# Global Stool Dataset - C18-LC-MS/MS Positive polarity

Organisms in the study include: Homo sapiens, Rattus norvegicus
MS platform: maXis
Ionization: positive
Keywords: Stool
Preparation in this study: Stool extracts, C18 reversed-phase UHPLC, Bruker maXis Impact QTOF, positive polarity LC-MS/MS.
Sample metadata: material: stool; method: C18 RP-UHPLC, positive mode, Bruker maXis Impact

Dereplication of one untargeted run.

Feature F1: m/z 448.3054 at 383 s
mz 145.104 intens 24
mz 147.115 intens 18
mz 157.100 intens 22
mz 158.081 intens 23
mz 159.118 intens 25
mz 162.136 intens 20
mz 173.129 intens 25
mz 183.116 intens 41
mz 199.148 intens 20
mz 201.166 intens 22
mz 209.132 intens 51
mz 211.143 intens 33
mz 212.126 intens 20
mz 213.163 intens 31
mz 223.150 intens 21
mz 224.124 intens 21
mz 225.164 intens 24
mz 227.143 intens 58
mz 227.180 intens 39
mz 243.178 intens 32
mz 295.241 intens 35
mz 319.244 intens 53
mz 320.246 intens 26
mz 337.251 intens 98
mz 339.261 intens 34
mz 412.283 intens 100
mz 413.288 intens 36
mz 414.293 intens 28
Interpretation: Composition C26H42NO5+; not identified further. Likely class: Steroids and steroid derivatives.
Assigned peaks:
  157.100: C12H13+
  158.081: C7H12NO3+
  183.116: C14H15+
  199.148: C15H19+
  209.132: C16H17+
  212.126: C11H18NO3+
  213.163: C16H21+
  225.164: C17H21+
  227.143: C16H19O+
  227.180: C17H23+
  295.241: C22H31+
  337.251: C24H33O+
  412.283: C26H38NO3+ loss of 2 H2O

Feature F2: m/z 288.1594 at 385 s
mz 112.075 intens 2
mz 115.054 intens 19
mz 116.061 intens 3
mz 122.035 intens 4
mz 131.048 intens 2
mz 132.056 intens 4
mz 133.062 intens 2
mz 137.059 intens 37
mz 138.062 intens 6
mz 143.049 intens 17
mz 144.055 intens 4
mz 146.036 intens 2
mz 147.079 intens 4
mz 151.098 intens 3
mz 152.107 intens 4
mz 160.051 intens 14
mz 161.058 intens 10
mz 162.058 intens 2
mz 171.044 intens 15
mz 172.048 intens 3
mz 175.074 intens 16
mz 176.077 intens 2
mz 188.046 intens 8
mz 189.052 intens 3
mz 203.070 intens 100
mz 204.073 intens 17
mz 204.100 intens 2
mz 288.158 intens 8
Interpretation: Composition C17H22NO3+; not identified further. Likely class: Phenols.
Assigned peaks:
  115.054: C9H7+
  137.059: C8H9O2+
  143.049: C10H7O+
  152.107: C9H14NO+
  160.051: C10H8O2+•
  171.044: C11H7O2+
  175.074: C11H11O2+
  203.070: C12H11O3+ loss of C5H11N
  288.158: C17H22NO3+ (precursor)

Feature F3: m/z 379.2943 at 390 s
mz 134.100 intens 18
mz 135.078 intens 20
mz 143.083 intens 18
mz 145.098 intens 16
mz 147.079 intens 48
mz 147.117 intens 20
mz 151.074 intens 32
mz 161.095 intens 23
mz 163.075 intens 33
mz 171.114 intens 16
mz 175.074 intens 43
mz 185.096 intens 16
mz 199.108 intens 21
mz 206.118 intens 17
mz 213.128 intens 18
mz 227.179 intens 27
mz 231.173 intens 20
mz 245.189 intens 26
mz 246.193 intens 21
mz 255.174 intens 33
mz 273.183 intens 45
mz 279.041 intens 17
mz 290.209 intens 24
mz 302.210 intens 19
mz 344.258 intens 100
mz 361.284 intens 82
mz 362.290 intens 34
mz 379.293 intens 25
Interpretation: Tentative composition C22H39N2O3+.
Assigned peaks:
  147.079: C10H11O+
  147.117: C11H15+
  151.074: C9H11O2+
  161.095: C11H13O+
  163.075: C10H11O2+
  175.074: C11H11O2+
  185.096: C13H13O+
  199.108: C9H15N2O3+
  206.118: C12H16NO2+
  231.173: C16H23O+
  245.189: C17H25O+
  290.209: C18H28NO2+ loss of C4H11NO
  302.210: C19H28NO2+ loss of C3H11NO
  344.258: C22H34NO2+ loss of H2O + NH3
  361.284: C22H37N2O2+ loss of H2O
  379.293: C22H39N2O3+ (precursor)

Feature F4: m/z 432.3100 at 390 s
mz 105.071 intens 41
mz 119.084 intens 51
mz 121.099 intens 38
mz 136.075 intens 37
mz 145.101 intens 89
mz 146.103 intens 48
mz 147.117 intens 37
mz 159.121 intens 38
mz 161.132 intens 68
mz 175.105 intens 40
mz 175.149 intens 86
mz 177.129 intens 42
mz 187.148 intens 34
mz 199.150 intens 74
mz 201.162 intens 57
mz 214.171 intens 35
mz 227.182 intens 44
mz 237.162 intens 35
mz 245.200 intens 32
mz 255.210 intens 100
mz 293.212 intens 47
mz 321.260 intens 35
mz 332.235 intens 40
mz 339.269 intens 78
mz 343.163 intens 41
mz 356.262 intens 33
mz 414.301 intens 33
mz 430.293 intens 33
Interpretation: Composition C26H42NO4+; not identified further.
Assigned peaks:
  105.071: C8H9+
  119.084: C9H11+
  136.075: C8H10NO+
  145.101: C11H13+
  147.117: C11H15+
  161.132: C12H17+
  175.149: C13H19+
  187.148: C14H19+
  201.162: C15H21+
  214.171: C16H22+•
  237.162: C18H21+
  255.210: C19H27+
  293.212: C18H29O3+
  332.235: C24H30N+
  339.269: C24H35O+ loss of C2H7NO3
  414.301: C26H40NO3+ loss of H2O

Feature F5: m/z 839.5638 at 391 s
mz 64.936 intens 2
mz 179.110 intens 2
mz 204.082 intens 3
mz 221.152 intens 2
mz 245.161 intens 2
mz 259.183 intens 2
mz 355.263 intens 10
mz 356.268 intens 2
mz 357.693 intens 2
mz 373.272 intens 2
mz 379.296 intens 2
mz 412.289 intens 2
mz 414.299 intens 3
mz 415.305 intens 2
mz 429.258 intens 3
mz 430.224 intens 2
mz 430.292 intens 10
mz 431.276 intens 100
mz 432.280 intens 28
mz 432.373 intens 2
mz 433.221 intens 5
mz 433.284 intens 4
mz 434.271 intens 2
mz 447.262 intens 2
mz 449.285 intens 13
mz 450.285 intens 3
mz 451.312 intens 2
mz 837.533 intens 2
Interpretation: Composition C48H80NaO10+; not identified further. Likely class: Steroids and steroid derivatives.
Assigned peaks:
  355.263: C24H35O2+

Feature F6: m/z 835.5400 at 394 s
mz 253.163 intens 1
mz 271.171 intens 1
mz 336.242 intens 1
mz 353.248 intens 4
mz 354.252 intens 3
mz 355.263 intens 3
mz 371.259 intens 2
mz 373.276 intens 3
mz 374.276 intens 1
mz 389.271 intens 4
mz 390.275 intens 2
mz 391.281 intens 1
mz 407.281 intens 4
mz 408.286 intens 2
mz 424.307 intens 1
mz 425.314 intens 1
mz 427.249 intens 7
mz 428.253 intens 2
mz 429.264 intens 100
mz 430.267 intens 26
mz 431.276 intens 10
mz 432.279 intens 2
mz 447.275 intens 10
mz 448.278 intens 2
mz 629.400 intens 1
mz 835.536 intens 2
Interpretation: Composition C48H76NaO10+; not identified further. Likely class: Steroids and steroid derivatives.
Assigned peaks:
  427.249: C26H35O5+
  429.264: C26H37O5+
  447.275: C26H39O6+
  835.536: C48H76NaO10+ (precursor)

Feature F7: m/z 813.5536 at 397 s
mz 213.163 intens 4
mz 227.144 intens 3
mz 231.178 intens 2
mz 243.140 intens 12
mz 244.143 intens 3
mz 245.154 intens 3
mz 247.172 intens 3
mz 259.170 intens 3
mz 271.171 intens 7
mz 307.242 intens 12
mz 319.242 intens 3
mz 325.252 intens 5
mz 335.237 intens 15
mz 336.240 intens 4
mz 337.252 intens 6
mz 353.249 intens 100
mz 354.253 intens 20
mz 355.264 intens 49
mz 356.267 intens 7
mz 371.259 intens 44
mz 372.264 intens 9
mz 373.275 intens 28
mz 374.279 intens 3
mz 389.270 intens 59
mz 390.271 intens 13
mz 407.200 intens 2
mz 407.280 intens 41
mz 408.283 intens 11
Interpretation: Composition C48H77O10+; not identified further. Likely class: Steroids and steroid derivatives.
Assigned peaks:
  307.242: C23H31+
  325.252: C23H33O+
  335.237: C24H31O+
  337.252: C24H33O+
  353.249: C24H33O2+
  355.264: C24H35O2+
  371.259: C24H35O3+
  373.275: C24H37O3+
  389.270: C24H37O4+
  407.280: C24H39O5+

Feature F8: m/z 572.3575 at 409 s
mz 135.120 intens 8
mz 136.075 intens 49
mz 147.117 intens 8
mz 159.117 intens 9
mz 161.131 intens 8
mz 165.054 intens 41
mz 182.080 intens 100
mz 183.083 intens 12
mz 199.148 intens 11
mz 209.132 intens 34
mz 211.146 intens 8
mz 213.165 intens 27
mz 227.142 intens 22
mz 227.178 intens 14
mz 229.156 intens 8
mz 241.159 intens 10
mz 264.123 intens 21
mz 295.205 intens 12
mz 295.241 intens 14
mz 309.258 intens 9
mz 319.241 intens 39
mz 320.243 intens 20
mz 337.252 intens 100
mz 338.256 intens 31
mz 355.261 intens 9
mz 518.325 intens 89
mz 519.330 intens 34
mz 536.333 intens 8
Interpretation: Tyr-CA, C33H49NO7, [M+H]+, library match (level 2). SMILES CC(CCC(=O)NC(Cc1ccc(O)cc1)C(=O)O)C1CCC2C3C(O)CC4CC(O)CCC4(C)C3CC(O)C12C.
Assigned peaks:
  136.075: C8H10NO+ tyrosine immonium
  147.117: C11H15+
  159.117: C12H15+
  165.054: C9H9O3+ (piece *C(Cc1ccc(O)cc1)C(=O)O)
  182.080: C9H12NO3+ (piece *NC(Cc1ccc(O)cc1)C(=O)O)
  199.148: C15H19+
  209.132: C16H17+
  227.142: C16H19O+
  227.178: C17H23+
  241.159: C17H21O+
  264.123: C14H18NO4+ (piece *C(C)CCC(=O)NC(Cc1ccc(O)cc1)C(=O)O)
  295.205: C21H27O+
  295.241: C22H31+
  309.258: C23H33+
  319.241: C24H31+
  320.243: C16H34NO5+
  337.252: C24H33O+
  355.261: C24H35O2+
  518.325: C33H44NO4+ loss of 3 H2O
  536.333: C33H46NO5+ loss of 2 H2O

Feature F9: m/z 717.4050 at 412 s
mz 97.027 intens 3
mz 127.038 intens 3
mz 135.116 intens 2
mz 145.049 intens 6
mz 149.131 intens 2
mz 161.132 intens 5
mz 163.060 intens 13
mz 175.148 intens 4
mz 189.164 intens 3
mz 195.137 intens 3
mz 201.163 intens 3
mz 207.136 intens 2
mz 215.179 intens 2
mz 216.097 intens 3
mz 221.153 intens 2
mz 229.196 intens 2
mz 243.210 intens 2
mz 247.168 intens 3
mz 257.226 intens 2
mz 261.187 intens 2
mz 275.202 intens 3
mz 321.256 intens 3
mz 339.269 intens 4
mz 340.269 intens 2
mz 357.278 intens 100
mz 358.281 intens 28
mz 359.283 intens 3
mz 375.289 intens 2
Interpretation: Composition C36H61O14+; not identified further. Likely class: Steroids and steroid derivatives.
Assigned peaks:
  145.049: C6H9O4+
  161.132: C12H17+
  163.060: C6H11O5+
  339.269: C24H35O+
  357.278: C24H37O2+

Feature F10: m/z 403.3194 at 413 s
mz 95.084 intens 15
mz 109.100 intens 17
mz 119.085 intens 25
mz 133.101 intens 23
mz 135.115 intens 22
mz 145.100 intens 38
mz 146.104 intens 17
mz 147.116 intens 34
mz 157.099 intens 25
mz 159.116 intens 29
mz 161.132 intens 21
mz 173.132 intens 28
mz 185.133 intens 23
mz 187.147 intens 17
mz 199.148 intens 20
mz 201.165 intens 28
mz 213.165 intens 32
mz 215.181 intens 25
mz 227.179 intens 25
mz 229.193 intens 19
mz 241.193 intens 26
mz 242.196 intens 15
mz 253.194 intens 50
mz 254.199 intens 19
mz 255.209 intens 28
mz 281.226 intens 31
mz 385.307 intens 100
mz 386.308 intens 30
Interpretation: Level 2: C26H46O5 | [M+H-2H2O]+ | CC(CCC(O)CCO)C1CCC2C3C(O)CC4CC(O)CCC4(C)C3CC(O)C12C A positional isomer or stereoisomer could give the same spectrum. Belongs to Lipids and lipid-like molecules > Steroids and steroid derivatives.
Assigned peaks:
  95.084: C7H11+
  109.100: C8H13+
  119.085: C9H11+
  133.101: C10H13+
  145.100: C11H13+
  147.116: C11H15+
  159.116: C12H15+
  161.132: C12H17+
  173.132: C13H17+
  185.133: C14H17+
  187.147: C14H19+
  199.148: C15H19+
  227.179: C17H23+
  229.193: C17H25+
  241.193: C18H25+
  255.209: C19H27+
  385.307: C26H41O2+ loss of H2O

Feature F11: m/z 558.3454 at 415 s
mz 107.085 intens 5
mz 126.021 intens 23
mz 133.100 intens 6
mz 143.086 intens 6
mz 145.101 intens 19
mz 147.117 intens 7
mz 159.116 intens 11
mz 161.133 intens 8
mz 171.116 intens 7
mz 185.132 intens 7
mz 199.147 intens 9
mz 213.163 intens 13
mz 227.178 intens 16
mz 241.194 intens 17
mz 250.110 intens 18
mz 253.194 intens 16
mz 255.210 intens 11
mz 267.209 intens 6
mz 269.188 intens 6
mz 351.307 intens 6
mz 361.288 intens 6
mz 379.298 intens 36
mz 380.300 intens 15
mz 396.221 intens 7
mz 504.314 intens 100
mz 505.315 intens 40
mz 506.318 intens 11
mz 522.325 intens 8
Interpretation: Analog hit: a known compound | CC(CCC(=O)NCCS(=O)(=O)O)C1C(O)CC2C3C(O)CC4CC(O)CCC4(C)C3CCC21C | [M+H]+ | delta +42.0470 | +C3H6. Likely C29H51NO7S, observed as [M+H]+. The scaffold is a hypothesis.
Assigned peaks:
  126.021: C2H8NO3S+
  133.100: C10H13+
  145.101: C11H13+
  147.117: C11H15+
  159.116: C12H15+
  161.133: C12H17+
  171.116: C13H15+
  185.132: C14H17+
  199.147: C15H19+
  213.163: C16H21+
  227.178: C17H23+
  241.194: C18H25+
  250.110: C10H20NO4S+
  253.194: C19H25+
  255.210: C19H27+
  267.209: C20H27+
  269.188: C19H25O+
  361.288: C27H37+
  379.298: C27H39O+
  504.314: C29H46NO4S+ loss of 3 H2O

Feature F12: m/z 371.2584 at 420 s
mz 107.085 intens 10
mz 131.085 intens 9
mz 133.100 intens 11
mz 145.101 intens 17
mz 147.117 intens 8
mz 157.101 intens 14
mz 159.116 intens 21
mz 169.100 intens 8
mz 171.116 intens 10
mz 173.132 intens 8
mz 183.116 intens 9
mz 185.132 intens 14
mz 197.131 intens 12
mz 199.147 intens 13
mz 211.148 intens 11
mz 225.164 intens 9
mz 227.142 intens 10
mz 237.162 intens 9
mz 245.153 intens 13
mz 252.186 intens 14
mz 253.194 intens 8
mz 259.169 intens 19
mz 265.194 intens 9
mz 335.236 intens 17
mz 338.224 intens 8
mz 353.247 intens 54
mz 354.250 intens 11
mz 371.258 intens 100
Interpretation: Composition C24H35O3+; not identified further. Likely class: Steroids and steroid derivatives. May be an in-source fragment.
Assigned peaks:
  107.085: C8H11+
  131.085: C10H11+
  133.100: C10H13+
  145.101: C11H13+
  147.117: C11H15+
  157.101: C12H13+
  159.116: C12H15+
  169.100: C13H13+
  171.116: C13H15+
  173.132: C13H17+
  183.116: C14H15+
  185.132: C14H17+
  197.131: C15H17+
  199.147: C15H19+
  211.148: C16H19+
  225.164: C17H21+
  227.142: C16H19O+
  237.162: C18H21+
  245.153: C16H21O2+
  252.186: C19H24+•
  253.194: C19H25+
  259.169: C17H23O2+
  265.194: C20H25+
  335.236: C24H31O+ loss of 2 H2O
  338.224: C23H30O2+•
  353.247: C24H33O2+ loss of H2O
  371.258: C24H35O3+ (precursor)

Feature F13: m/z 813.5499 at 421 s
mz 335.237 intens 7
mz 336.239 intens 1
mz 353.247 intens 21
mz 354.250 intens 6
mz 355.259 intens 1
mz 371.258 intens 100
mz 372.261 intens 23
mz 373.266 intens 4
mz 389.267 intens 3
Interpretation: Composition C48H77O10+; not identified further. Likely class: Steroids and steroid derivatives.
Candidates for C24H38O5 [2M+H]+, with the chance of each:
  3-Dehydrocholic acid, CC(CCC(=O)O)C1CCC2C3C(O)CC4CC(=O)CCC4(C)C3CC(O)C12C: 30%
  not listed: 70%
Assigned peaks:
  335.237: C24H31O+
  353.247: C24H33O2+
  371.258: C24H35O3+

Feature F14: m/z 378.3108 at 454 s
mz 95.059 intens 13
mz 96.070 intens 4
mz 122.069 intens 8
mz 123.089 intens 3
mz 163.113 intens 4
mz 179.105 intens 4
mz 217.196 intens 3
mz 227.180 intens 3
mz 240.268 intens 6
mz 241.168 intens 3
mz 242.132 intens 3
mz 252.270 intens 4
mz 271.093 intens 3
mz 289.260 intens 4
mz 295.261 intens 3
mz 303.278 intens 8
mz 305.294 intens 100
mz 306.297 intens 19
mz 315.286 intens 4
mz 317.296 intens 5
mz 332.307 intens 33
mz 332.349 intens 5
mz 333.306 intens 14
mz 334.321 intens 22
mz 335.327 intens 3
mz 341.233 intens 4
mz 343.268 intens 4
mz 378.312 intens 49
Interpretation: C22H40N3O2+; most likely C22H39N3O2 as [M+H]+. No structure assigned. Likely class: Carboxylic acids and derivatives.
Candidates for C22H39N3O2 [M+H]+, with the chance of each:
  CCCCCCCCCCCCCCCC1NC(C(=O)O)Cc2[nH]cnc21 (in silico): 19%
  not listed: 81%
Assigned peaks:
  95.059: C5H7N2+
  179.105: C11H15O2+
  240.268: C16H34N+
  252.270: C17H34N+
  303.278: C20H35N2+ loss of C2H5NO2
  305.294: C20H37N2+ loss of C2H3NO2
  332.307: C21H38N3+ loss of CH2O2
  334.321: C21H40N3+ loss of CO2
  378.312: C22H40N3O2+ (precursor)

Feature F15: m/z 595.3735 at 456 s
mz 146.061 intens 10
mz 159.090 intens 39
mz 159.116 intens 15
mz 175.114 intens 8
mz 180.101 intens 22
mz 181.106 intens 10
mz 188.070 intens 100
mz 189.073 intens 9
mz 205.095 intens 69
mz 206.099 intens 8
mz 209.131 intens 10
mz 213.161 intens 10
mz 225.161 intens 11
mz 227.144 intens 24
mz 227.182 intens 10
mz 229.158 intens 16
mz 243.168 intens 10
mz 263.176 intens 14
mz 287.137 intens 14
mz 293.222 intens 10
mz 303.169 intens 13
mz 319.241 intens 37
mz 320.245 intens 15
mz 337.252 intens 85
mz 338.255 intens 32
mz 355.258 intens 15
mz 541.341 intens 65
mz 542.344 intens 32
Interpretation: [M+H]+ of C35H50N2O6. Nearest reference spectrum Trp-CA, CC(CCC(=O)NC(Cc1c[nH]c2ccccc12)C(=O)O)C1CCC2C3C(O)CC4CC(O)CCC4(C)C3CC(O)C12C; the fit is partial, so an isomer is as likely.
Assigned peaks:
  146.061: C9H8NO+
  159.090: C10H11N2+
  159.116: C12H15+
  188.070: C11H10NO2+
  205.095: C11H13N2O2+
  209.131: C16H17+
  227.144: C16H19O+
  229.158: C16H21O+
  287.137: C16H19N2O3+
  319.241: C24H31+
  337.252: C24H33O+
  541.341: C35H45N2O3+ loss of 3 H2O

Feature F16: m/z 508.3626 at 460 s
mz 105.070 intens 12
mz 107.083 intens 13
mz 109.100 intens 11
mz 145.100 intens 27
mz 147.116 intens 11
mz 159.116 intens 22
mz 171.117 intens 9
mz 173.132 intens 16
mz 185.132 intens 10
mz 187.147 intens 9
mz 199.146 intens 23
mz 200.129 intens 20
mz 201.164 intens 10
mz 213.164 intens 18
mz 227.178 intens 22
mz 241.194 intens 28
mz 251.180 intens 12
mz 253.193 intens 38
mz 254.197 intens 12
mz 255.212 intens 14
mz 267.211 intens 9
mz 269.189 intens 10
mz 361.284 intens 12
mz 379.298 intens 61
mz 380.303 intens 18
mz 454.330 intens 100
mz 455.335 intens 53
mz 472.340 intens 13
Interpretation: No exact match. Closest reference: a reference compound, CC(CCC(O)CCO)C1CCC2C3C(O)CC4CC(O)CCC4(C)C3CC(O)C12C ([M+H-H2O]+ 421.3312), shifted by +87.0320 (+C3H5NO2). That gives C29H50NO6+. The formula is firmer than the structure.
Assigned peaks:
  105.070: C8H9+
  109.100: C8H13+
  145.100: C11H13+
  147.116: C11H15+
  159.116: C12H15+
  171.117: C13H15+
  173.132: C13H17+
  185.132: C14H17+
  187.147: C14H19+
  199.146: C15H19+
  201.164: C15H21+
  213.164: C16H21+
  227.178: C17H23+
  241.194: C18H25+
  253.193: C19H25+
  267.211: C20H27+
  454.330: C29H44NO3+ loss of 3 H2O
  455.335: C26H47O6+ loss of C3H3N
  472.340: C29H46NO4+ loss of 2 H2O

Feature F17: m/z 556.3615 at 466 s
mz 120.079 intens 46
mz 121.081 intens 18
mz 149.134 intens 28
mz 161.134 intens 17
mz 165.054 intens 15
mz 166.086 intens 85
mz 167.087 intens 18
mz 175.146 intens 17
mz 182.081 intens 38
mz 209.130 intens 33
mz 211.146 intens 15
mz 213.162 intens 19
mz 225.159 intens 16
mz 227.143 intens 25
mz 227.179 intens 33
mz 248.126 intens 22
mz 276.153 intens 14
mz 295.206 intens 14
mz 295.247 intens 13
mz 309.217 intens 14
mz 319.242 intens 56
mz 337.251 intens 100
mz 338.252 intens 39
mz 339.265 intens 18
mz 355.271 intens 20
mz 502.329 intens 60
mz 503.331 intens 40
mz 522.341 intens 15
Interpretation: Tentative: Phe-CA (C33H49NO6, [M+H]+), CC(CCC(=O)NC(Cc1ccccc1)C(=O)O)C1CCC2C3C(O)CC4CC(O)CCC4(C)C3CC(O)C12C, or a close isomer.
Assigned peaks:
  166.086: C9H12NO2+
  213.162: C16H21+
  227.143: C16H19O+
  227.179: C17H23+
  248.126: C14H18NO3+
  295.206: C21H27O+
  319.242: C24H31+
  337.251: C24H33O+
  502.329: C33H44NO3+ loss of 3 H2O

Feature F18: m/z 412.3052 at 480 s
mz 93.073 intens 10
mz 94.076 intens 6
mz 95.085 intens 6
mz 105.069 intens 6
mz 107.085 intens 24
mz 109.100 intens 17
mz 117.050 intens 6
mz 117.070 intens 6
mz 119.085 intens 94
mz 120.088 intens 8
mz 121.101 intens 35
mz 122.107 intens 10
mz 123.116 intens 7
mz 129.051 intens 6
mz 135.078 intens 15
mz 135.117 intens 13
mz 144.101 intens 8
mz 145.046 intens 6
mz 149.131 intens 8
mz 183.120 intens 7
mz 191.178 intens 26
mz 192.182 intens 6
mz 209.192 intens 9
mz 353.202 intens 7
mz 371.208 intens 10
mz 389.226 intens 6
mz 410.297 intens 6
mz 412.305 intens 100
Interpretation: Composition C23H42NO5+; not identified further.
Assigned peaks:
  95.085: C7H11+
  105.069: C8H9+
  107.085: C8H11+
  109.100: C8H13+
  117.070: C9H9+
  119.085: C9H11+
  121.101: C9H13+
  123.116: C9H15+
  135.117: C10H15+
  144.101: C7H14NO2+
  191.178: C14H23+
  412.305: C23H42NO5+ (precursor)

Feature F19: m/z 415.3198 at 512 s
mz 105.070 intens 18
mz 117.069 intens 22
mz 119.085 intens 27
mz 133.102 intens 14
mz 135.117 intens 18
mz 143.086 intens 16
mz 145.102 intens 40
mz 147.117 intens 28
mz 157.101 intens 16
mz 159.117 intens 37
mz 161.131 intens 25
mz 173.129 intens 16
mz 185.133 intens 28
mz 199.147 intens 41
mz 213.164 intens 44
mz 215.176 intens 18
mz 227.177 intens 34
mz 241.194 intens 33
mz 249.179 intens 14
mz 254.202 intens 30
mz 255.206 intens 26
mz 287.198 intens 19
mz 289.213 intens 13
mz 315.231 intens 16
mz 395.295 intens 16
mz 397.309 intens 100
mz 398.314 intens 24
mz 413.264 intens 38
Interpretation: Composition C27H43O3+; not identified further. Likely class: Steroids and steroid derivatives.
Assigned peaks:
  105.070: C8H9+
  117.069: C9H9+
  119.085: C9H11+
  133.102: C10H13+
  135.117: C10H15+
  143.086: C11H11+
  145.102: C11H13+
  147.117: C11H15+
  157.101: C12H13+
  159.117: C12H15+
  161.131: C12H17+
  185.133: C14H17+
  199.147: C15H19+
  213.164: C16H21+
  241.194: C18H25+
  254.202: C19H26+•
  287.198: C19H27O2+
  289.213: C19H29O2+
  315.231: C21H31O2+
  397.309: C27H41O2+ loss of H2O

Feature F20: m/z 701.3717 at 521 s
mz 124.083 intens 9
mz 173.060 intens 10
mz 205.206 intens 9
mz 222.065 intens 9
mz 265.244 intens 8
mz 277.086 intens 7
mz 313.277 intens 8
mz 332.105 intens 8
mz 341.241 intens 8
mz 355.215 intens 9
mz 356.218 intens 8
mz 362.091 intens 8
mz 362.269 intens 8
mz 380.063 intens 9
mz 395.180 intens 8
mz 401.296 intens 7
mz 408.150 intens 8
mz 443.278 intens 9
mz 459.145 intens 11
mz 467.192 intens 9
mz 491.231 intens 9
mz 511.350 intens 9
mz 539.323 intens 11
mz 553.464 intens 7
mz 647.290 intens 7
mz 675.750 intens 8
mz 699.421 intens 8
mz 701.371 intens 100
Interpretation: Ion C41H46FN8O2+; neutral C41H45FN8O2, RDBE 23; structure open.
Assigned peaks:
  173.060: C11H9O2+
  205.206: C11H26FN2+
  265.244: C9H29N8O+
  277.086: C16H10FN4+
  341.241: C14H29N8O2+
  362.091: C23H12N3O2+
  362.269: C20H33FN5+
  459.145: C26H16FN8+
  701.371: C41H46FN8O2+ (precursor)

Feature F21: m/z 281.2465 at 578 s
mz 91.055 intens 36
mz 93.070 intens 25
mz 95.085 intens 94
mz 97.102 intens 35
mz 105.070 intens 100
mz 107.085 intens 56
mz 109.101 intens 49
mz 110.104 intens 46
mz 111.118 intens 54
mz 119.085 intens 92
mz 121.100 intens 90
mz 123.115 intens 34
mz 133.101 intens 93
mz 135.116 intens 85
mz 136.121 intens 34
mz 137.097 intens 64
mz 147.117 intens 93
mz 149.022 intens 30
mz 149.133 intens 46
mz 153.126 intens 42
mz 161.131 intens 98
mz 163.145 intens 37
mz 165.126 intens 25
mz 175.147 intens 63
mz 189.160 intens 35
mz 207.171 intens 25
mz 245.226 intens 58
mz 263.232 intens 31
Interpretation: Composition C18H33O2+; not identified further.
Assigned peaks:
  91.055: C7H7+
  93.070: C7H9+
  95.085: C7H11+
  105.070: C8H9+
  107.085: C8H11+
  109.101: C8H13+
  119.085: C9H11+
  121.100: C9H13+
  133.101: C10H13+
  135.116: C10H15+
  147.117: C11H15+
  149.133: C11H17+
  153.126: C10H17O+
  165.126: C11H17O+
  245.226: C18H29+ loss of 2 H2O

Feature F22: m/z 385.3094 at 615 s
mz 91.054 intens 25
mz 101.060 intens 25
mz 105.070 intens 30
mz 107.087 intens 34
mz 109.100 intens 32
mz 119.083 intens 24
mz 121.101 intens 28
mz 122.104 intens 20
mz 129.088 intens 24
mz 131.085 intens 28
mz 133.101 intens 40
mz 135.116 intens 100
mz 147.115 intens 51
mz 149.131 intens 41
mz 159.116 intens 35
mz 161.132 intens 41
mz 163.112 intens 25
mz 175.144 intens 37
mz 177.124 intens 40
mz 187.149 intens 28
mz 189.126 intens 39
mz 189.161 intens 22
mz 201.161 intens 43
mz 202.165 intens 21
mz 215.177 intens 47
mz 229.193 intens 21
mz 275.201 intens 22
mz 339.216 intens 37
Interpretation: Composition C26H41O2+; not identified further. Likely class: Steroids and steroid derivatives.
Candidates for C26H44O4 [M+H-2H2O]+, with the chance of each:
  COC(=O)CCC(C)C1CCC2C3C(C)CC4CC(O)CCC4(C)C3CC(O)C12C: 10%
  CCOC(=O)CCC(C)C1CCC2C3C(O)CC4CC(O)CCC4(C)C3CCC12C: 9%
  CCOC(=O)CCC(C)C1CCC2C3CCC4CC(O)CCC4(C)C3CC(O)C12C: 5%
  CCOC(=O)CCC(C)C1CCC2C3CC(O)C4CC(O)CCC4(C)C3CCC12C: 5%
  not listed: 71%
Assigned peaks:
  91.054: C7H7+
  101.060: C5H9O2+
  105.070: C8H9+
  109.100: C8H13+
  121.101: C9H13+
  131.085: C10H11+
  133.101: C10H13+
  135.116: C10H15+
  149.131: C11H17+
  159.116: C12H15+
  161.132: C12H17+
  163.112: C11H15O+
  189.126: C13H17O+
  215.177: C16H23+
  229.193: C17H25+
  275.201: C18H27O2+
